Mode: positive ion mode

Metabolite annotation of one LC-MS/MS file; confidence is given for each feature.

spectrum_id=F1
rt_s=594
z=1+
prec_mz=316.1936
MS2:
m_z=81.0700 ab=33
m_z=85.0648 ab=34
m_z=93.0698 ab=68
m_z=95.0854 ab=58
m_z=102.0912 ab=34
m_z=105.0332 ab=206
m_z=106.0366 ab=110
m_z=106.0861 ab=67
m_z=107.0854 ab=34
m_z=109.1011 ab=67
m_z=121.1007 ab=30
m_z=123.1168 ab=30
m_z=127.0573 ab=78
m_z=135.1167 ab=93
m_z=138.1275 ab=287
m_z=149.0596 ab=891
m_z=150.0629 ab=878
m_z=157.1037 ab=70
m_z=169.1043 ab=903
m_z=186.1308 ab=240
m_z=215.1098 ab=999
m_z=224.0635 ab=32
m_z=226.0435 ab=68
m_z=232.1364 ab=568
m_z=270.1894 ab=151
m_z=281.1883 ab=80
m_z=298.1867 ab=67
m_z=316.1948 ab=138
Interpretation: Likely formula C16H29NO3S ([M+H]+, ion C16H30NO3S+). (p = 0.89).
Assigned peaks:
  93.0698 = C7H9+
  95.0854 = C7H11+
  105.0332 = C7H5O+
  106.0861 = C4H12NO2+
  109.1011 = C8H13+
  127.0573 = C7H11S+
  135.1167 = C10H15+
  138.1275 = C9H16N+
  149.0596 = C9H9O2+
  157.1037 = C9H17S+
  169.1043 = C10H17S+
  186.1308 = C10H20NS+
  215.1098 = C11H19O2S+
  232.1364 = C11H22NO2S+
  316.1948 = C16H30NO3S+ precursor

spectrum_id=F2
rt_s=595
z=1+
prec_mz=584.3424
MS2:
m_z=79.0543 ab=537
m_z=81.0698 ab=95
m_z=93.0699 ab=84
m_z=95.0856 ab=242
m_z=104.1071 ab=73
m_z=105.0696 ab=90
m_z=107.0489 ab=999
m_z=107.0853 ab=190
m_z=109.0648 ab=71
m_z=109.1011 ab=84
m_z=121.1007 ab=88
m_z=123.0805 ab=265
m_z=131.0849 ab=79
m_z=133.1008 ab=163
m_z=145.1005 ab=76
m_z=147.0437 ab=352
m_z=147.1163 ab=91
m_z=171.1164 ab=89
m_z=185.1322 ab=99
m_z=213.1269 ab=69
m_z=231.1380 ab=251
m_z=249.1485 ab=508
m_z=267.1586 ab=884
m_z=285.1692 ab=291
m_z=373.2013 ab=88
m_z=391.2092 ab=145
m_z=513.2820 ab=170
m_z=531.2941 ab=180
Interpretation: Likely formula C30H46O10 ([M+NH4]+, ion C30H50NO10+). (p = 0.96).
Assigned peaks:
  79.0543 = C6H7+
  81.0698 = C6H9+
  93.0699 = C7H9+
  95.0856 = C7H11+
  105.0696 = C8H9+
  107.0489 = C7H7O+
  107.0853 = C8H11+
  109.0648 = C7H9O+
  109.1011 = C8H13+
  121.1007 = C9H13+
  123.0805 = C8H11O+
  131.0849 = C10H11+
  133.1008 = C10H13+
  145.1005 = C11H13+
  147.0437 = C9H7O2+
  147.1163 = C11H15+
  171.1164 = C13H15+
  185.1322 = C14H17+
  213.1269 = C15H17O+
  231.1380 = C15H19O2+
  249.1485 = C15H21O3+
  267.1586 = C15H23O4+
  285.1692 = C15H25O5+
  531.2941 = C30H43O8+

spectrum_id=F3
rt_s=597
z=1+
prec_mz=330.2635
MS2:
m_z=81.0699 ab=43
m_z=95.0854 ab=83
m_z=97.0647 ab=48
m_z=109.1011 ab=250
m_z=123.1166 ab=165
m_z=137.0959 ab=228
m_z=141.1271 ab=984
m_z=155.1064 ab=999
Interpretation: Likely formula C18H32O4 ([M+NH4]+, ion C18H36NO4+). Likely class: Fatty Acyls. (p = 0.99).
Assigned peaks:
  81.0699 = C6H9+
  95.0854 = C7H11+
  97.0647 = C6H9O+
  109.1011 = C8H13+
  123.1166 = C9H15+
  137.0959 = C9H13O+
  141.1271 = C9H17O+
  155.1064 = C9H15O2+

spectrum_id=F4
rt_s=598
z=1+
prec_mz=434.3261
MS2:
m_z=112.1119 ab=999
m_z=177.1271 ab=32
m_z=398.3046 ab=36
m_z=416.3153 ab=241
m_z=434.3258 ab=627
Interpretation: The ion is C26H44NO4+. Likely class: Steroids and steroid derivatives. (p = 1.00).
Assigned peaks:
  112.1119 = C7H14N+
  416.3153 = C26H42NO3+
  434.3258 = C26H44NO4+ precursor

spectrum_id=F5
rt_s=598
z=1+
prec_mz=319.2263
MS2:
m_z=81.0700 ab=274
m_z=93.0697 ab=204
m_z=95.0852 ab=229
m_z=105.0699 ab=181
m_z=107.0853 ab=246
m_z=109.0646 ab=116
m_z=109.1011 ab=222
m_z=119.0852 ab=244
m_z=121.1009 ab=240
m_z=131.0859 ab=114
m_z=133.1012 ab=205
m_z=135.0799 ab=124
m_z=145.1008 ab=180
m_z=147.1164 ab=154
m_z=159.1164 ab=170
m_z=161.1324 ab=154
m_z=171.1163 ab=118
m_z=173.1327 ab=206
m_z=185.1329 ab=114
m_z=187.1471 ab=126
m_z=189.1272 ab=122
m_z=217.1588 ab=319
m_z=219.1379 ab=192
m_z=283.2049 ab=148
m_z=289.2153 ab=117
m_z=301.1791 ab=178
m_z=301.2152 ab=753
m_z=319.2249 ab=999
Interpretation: The ion is C20H31O3+. (p = 1.00).
Assigned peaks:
  81.0700 = C6H9+
  93.0697 = C7H9+
  95.0852 = C7H11+
  105.0699 = C8H9+
  107.0853 = C8H11+
  109.0646 = C7H9O+
  109.1011 = C8H13+
  119.0852 = C9H11+
  121.1009 = C9H13+
  131.0859 = C10H11+
  133.1012 = C10H13+
  135.0799 = C9H11O+
  145.1008 = C11H13+
  147.1164 = C11H15+
  159.1164 = C12H15+
  161.1324 = C12H17+
  171.1163 = C13H15+
  173.1327 = C13H17+
  185.1329 = C14H17+
  187.1471 = C14H19+
  189.1272 = C13H17O+
  217.1588 = C15H21O+
  219.1379 = C14H19O2+
  283.2049 = C20H27O+
  289.2153 = C19H29O2+
  301.2152 = C20H29O2+
  319.2249 = C20H31O3+ precursor

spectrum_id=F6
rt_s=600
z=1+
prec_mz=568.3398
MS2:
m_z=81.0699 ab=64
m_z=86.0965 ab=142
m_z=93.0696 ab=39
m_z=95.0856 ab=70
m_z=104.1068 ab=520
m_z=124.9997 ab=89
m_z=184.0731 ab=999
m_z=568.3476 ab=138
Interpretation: [M+H]+ of LPC 22:6, C30H50NO7P (rule-based lipid annotation).
Assigned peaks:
  81.0699 = C6H9+
  86.0965 = C5H12N+
  95.0856 = C7H11+
  104.1068 = C5H14NO+
  124.9997 = C2H6O4P+
  184.0731 = C5H15NO4P+

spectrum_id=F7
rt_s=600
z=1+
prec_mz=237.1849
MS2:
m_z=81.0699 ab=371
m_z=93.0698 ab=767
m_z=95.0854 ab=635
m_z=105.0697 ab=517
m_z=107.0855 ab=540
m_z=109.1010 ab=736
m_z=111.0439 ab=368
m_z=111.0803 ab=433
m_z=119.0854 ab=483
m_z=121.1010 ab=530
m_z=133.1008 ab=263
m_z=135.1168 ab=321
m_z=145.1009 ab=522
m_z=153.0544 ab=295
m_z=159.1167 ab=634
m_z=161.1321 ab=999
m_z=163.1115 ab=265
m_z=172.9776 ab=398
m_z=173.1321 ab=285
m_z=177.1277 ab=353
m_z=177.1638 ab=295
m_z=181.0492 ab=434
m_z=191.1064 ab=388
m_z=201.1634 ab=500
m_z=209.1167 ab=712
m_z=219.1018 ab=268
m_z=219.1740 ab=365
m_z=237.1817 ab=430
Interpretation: The ion is C15H25O2+. (p = 1.00).
Assigned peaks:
  81.0699 = C6H9+
  93.0698 = C7H9+
  95.0854 = C7H11+
  105.0697 = C8H9+
  107.0855 = C8H11+
  109.1010 = C8H13+
  111.0439 = C6H7O2+
  111.0803 = C7H11O+
  119.0854 = C9H11+
  121.1010 = C9H13+
  133.1008 = C10H13+
  135.1168 = C10H15+
  159.1167 = C12H15+
  161.1321 = C12H17+
  163.1115 = C11H15O+
  173.1321 = C13H17+
  177.1277 = C12H17O+
  177.1638 = C13H21+
  201.1634 = C15H21+
  219.1740 = C15H23O+

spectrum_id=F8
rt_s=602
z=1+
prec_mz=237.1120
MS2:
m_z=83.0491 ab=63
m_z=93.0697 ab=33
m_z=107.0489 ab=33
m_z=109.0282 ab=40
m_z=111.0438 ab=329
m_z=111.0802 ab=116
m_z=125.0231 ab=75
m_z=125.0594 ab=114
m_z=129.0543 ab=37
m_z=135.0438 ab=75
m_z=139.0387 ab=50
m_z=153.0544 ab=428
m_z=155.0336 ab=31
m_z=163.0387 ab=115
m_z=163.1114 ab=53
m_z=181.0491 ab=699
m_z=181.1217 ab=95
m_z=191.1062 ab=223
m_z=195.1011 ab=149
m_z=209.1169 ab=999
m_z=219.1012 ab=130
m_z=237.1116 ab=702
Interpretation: The ion is C13H17O4+. (p = 0.99).
Assigned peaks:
  83.0491 = C5H7O+
  109.0282 = C6H5O2+
  111.0438 = C6H7O2+
  111.0802 = C7H11O+
  125.0231 = C6H5O3+
  125.0594 = C7H9O2+
  135.0438 = C8H7O2+
  139.0387 = C7H7O3+
  153.0544 = C8H9O3+
  163.0387 = C9H7O3+
  163.1114 = C11H15O+
  181.0491 = C9H9O4+
  181.1217 = C11H17O2+
  191.1062 = C12H15O2+
  195.1011 = C11H15O3+
  209.1169 = C12H17O3+
  219.1012 = C13H15O3+
  237.1116 = C13H17O4+ precursor

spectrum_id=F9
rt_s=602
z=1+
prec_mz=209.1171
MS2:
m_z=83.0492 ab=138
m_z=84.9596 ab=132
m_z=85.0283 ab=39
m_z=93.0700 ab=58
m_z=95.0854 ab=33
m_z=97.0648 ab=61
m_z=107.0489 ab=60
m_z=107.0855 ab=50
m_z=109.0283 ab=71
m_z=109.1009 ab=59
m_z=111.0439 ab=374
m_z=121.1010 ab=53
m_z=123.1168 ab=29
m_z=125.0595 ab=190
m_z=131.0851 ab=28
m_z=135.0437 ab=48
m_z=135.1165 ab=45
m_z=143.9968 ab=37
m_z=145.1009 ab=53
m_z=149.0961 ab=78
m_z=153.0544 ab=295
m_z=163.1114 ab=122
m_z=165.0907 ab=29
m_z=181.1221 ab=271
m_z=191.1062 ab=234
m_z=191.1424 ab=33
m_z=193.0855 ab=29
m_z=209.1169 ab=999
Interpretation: The ion is C12H17O3+. (p = 1.00).
Assigned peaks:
  83.0492 = C5H7O+
  85.0283 = C4H5O2+
  93.0700 = C7H9+
  95.0854 = C7H11+
  97.0648 = C6H9O+
  107.0489 = C7H7O+
  107.0855 = C8H11+
  109.0283 = C6H5O2+
  109.1009 = C8H13+
  111.0439 = C6H7O2+
  121.1010 = C9H13+
  123.1168 = C9H15+
  125.0595 = C7H9O2+
  131.0851 = C10H11+
  135.0437 = C8H7O2+
  135.1165 = C10H15+
  145.1009 = C11H13+
  149.0961 = C10H13O+
  153.0544 = C8H9O3+
  163.1114 = C11H15O+
  165.0907 = C10H13O2+
  181.1221 = C11H17O2+
  191.1062 = C12H15O2+
  193.0855 = C11H13O3+
  209.1169 = C12H17O3+ precursor

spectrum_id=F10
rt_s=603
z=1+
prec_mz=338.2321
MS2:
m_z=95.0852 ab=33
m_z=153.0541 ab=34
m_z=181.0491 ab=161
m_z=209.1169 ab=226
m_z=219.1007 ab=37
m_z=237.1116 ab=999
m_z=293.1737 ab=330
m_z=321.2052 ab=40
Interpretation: Ion formula probably C19H32NO4+. (p = 0.80).
Assigned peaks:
  181.0491 = C9H9O4+
  209.1169 = C12H17O3+
  237.1116 = C13H17O4+
  293.1737 = C17H25O4+

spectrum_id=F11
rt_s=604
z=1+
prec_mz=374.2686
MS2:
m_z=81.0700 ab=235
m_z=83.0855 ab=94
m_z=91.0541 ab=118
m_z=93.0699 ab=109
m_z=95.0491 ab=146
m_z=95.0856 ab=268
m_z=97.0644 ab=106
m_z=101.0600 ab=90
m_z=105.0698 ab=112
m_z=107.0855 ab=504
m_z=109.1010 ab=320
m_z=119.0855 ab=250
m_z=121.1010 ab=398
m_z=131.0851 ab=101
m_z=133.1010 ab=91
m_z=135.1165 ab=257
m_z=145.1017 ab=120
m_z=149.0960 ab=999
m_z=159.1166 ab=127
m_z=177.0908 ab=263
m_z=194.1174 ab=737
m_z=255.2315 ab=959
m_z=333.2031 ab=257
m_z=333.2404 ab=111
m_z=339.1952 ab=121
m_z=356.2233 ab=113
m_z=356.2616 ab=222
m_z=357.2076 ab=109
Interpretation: The ion is C23H36NO3+. (p = 0.99).
Assigned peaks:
  81.0700 = C6H9+
  83.0855 = C6H11+
  91.0541 = C7H7+
  93.0699 = C7H9+
  95.0491 = C6H7O+
  95.0856 = C7H11+
  97.0644 = C6H9O+
  101.0600 = C5H9O2+
  105.0698 = C8H9+
  107.0855 = C8H11+
  109.1010 = C8H13+
  119.0855 = C9H11+
  121.1010 = C9H13+
  131.0851 = C10H11+
  133.1010 = C10H13+
  135.1165 = C10H15+
  145.1017 = C11H13+
  149.0960 = C10H13O+
  159.1166 = C12H15+
  177.0908 = C11H13O2+
  194.1174 = C11H16NO2+
  255.2315 = C16H31O2+

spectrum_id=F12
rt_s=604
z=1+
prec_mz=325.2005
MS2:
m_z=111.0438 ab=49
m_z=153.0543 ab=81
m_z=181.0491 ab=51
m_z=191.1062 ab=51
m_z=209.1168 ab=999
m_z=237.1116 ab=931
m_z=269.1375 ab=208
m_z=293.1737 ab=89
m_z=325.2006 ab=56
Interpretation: Ion formula probably C18H29O5+. (p = 0.84).
Assigned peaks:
  111.0438 = C6H7O2+
  153.0543 = C8H9O3+
  181.0491 = C9H9O4+
  191.1062 = C12H15O2+
  209.1168 = C12H17O3+
  237.1116 = C13H17O4+
  269.1375 = C14H21O5+
  293.1737 = C17H25O4+
  325.2006 = C18H29O5+ precursor
